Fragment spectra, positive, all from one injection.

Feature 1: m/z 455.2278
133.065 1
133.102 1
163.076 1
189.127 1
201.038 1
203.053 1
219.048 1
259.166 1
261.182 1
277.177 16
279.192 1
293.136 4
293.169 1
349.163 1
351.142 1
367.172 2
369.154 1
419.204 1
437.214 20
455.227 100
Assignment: No annotation. RT = 3.7 min

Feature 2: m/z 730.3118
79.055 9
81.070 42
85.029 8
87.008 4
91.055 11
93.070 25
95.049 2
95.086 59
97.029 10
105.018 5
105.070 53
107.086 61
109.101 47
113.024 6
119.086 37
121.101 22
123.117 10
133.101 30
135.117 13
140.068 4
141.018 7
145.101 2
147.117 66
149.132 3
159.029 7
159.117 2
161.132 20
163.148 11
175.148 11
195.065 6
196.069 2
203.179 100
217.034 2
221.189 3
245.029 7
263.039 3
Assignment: Fragments: 203.179 C15H23+, 147.117 C11H15+, 107.086 C8H11+. Formula C30H48O19 ([M+NH4]+), rings plus double bonds: 7. No structure assigned. RT = 3.7 min

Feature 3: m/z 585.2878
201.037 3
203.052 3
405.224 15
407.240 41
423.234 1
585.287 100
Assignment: Fragments: 407.240 C21H36NaO6+, 405.224 C21H34NaO6+, 203.052 C6H12NaO6+, 201.037 C6H10NaO6+. C27H46NaO12+; most likely C27H46O12 as [M+Na]+. No structure assigned. Likely class: Prenol lipids. RT = 3.7 min

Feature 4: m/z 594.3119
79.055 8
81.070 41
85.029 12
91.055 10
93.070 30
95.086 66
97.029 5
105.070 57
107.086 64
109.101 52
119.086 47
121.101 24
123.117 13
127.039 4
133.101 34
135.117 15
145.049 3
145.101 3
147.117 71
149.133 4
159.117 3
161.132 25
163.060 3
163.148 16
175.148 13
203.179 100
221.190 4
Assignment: Assigned ions: 203.179 C15H23+, 147.117 C11H15+, 107.086 C8H11+, 95.086 C7H11+. C27H48NO13+; most likely C27H44O13 as [M+NH4]+. No structure assigned. RT = 3.8 min

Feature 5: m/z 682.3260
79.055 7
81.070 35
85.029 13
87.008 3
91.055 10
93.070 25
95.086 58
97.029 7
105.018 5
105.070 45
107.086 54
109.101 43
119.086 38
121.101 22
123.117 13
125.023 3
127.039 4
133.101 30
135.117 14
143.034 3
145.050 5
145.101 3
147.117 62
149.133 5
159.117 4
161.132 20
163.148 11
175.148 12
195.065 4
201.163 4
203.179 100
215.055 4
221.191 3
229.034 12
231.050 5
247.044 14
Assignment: Fragment formulas: 203.179 C15H23+, 147.117 C11H15+, 95.086 C7H11+. C30H52NO16+; most likely C30H48O16 as [M+NH4]+. No structure assigned. RT = 3.8 min

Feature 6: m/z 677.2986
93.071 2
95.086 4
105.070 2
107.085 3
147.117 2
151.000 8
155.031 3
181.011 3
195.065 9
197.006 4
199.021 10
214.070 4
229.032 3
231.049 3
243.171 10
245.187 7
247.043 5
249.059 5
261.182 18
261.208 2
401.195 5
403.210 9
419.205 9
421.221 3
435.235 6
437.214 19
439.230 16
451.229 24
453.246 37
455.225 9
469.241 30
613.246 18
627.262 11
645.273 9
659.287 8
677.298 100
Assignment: Unknown. RT = 3.8 min

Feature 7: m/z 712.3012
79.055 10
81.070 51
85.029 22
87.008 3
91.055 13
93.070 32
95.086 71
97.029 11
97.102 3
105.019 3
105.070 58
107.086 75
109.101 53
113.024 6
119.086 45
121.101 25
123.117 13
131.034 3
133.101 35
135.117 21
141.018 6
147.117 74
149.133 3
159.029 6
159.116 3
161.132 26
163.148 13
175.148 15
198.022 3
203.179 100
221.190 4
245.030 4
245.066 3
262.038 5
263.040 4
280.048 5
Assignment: Fragment formulas: 203.179 C15H23+, 107.086 C8H11+. Formula only (level 4): C30H46O18, [M+NH4]+. RT = 3.8 min

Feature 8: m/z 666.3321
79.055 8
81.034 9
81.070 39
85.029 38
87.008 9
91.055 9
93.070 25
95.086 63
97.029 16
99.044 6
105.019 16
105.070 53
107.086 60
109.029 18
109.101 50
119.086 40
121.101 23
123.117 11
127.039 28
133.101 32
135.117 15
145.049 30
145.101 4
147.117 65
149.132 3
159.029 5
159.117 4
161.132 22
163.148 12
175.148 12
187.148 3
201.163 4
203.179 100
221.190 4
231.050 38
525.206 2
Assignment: Peaks explained: 203.179 C15H23+, 147.117 C11H15+, 95.086 C7H11+. C30H52NO15+; most likely C30H48O15 as [M+NH4]+. No structure assigned. RT = 3.8 min

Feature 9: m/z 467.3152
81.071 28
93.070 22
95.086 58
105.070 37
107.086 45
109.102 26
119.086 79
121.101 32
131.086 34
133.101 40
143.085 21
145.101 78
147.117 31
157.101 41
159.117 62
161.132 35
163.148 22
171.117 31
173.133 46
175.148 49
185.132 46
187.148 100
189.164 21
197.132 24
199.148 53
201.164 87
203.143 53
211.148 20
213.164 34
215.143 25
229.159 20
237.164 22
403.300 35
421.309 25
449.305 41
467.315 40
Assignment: Fragments: 201.164 C15H21+, 187.148 C14H19+, 145.101 C11H13+, 119.086 C9H11+. Level 3: related to the [M+H-H2O]+ ion of Asiatic Acid, CC1CCC2(C(=O)O)CCC3(C)C(=CCC4C5(C)CC(O)C(O)C(C)(CO)C5CCC43C)C2C1C, with -H4 (-4.0313 Da). That gives C30H43O4+. The formula is firmer than the structure. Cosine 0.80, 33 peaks. RT = 3.9 min

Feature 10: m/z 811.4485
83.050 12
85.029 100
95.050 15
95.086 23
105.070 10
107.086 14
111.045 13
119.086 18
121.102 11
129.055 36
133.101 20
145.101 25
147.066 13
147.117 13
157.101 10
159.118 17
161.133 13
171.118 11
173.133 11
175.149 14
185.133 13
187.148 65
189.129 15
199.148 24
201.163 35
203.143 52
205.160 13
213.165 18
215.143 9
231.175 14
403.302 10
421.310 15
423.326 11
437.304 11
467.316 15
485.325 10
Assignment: Main product ions: 187.148 C14H19+, 85.029 C4H5O2+. C42H67O15+; most likely C42H66O15 as [M+H]+. No structure assigned. RT = 3.9 min

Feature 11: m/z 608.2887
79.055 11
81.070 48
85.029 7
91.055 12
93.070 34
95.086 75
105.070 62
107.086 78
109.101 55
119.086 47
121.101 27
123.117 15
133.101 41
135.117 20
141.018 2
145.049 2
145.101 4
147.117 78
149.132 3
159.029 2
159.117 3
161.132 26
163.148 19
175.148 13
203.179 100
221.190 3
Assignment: Fragment formulas: 203.179 C15H23+, 147.117 C11H15+, 107.086 C8H11+. C27H46NO14+; most likely C27H42O14 as [M+NH4]+. No structure assigned. RT = 3.9 min

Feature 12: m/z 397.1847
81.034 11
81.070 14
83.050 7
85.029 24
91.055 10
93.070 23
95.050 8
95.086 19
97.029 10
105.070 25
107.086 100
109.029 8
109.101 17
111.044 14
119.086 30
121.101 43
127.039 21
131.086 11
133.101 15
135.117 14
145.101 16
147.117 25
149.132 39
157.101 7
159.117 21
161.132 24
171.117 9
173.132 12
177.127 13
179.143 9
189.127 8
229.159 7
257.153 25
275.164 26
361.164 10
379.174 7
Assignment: Assigned ions: 275.164 C17H23O3+, 149.132 C11H17+, 147.117 C11H15+, 121.101 C9H13+, 119.086 C9H11+, 107.086 C8H11+. C20H29O8+; most likely C20H28O8 as [M+H]+. No structure assigned. RT = 3.9 min

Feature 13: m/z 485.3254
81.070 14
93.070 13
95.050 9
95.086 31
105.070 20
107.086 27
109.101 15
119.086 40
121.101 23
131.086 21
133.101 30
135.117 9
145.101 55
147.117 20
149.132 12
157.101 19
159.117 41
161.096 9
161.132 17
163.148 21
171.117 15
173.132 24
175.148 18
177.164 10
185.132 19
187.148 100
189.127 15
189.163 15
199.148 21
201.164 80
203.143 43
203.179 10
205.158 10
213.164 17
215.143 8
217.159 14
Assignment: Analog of ilexgeninA (CC1CCC2(C(=O)O)CCC3(C)C(=CCC4C5(C)CCC(O)C(C)(C(=O)O)C5CCC43C)C2C1(C)O); mass difference -18.0106, -H2O. Ion formula C30H45O5+. Treat the relationship as a lead only. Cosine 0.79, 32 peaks. RT = 3.9 min

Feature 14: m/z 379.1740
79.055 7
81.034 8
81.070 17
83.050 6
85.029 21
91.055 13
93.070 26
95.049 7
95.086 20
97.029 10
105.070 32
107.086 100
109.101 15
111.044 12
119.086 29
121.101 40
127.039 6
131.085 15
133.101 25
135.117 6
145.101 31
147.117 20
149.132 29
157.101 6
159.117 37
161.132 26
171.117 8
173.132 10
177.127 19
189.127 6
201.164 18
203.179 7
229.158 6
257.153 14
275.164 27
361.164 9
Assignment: Peaks explained: 159.117 C12H15+, 121.101 C9H13+, 107.086 C8H11+, 105.070 C8H9+. Ion formula C20H27O7+; adduct and structure open. RT = 3.9 min

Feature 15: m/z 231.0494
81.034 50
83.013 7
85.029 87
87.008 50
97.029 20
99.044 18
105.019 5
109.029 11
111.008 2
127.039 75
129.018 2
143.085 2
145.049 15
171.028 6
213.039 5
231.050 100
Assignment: Peaks explained: 127.039 C6H7O3+, 99.044 C5H7O2+, 97.029 C5H5O2+, 87.008 C3H3O3+, 85.029 C4H5O2+, 81.034 C5H5O+. Ion formula C9H11O7+; adduct and structure open. RT = 3.9 min

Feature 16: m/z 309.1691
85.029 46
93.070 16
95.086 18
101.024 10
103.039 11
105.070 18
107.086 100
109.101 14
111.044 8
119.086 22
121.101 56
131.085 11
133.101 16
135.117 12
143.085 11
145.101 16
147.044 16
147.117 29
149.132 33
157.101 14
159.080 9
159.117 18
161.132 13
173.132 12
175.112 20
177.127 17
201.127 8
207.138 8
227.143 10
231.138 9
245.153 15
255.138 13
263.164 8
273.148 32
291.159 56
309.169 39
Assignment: Peaks explained: 291.159 C17H23O4+, 121.101 C9H13+, 107.086 C8H11+, 85.029 C4H5O2+. Ion formula C17H25O5+; adduct and structure open. RT = 3.9 min

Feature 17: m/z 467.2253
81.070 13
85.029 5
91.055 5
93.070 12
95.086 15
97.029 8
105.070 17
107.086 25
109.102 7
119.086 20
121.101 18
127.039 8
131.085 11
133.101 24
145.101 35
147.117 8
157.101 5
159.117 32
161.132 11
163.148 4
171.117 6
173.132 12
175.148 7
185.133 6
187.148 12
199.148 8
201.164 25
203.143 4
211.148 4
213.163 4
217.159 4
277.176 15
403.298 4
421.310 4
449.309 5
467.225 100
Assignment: Fragment formulas: 201.164 C15H21+, 159.117 C12H15+, 145.101 C11H13+, 107.086 C8H11+. Best formula C23H29F3N4O3 as [M+H]+; not identified further. RT = 4.0 min

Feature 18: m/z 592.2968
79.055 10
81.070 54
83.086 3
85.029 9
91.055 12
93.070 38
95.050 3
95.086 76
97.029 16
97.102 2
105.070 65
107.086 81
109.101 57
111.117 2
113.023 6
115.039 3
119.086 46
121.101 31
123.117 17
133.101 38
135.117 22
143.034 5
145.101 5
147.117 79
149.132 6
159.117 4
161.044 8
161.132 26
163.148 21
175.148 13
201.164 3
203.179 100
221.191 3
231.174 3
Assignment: C27H46NO13+; most likely C27H42O13 as [M+NH4]+. No structure assigned. RT = 4.0 min

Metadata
Organism or sample type: Stachytarpheta cayennensis
MS platform: Q Exactive
Latitude and longitude as deposited: 21.59 N, 157.96 W
Method: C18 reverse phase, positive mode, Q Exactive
Material: plant
Extract: methanol-water (4:1)
Project: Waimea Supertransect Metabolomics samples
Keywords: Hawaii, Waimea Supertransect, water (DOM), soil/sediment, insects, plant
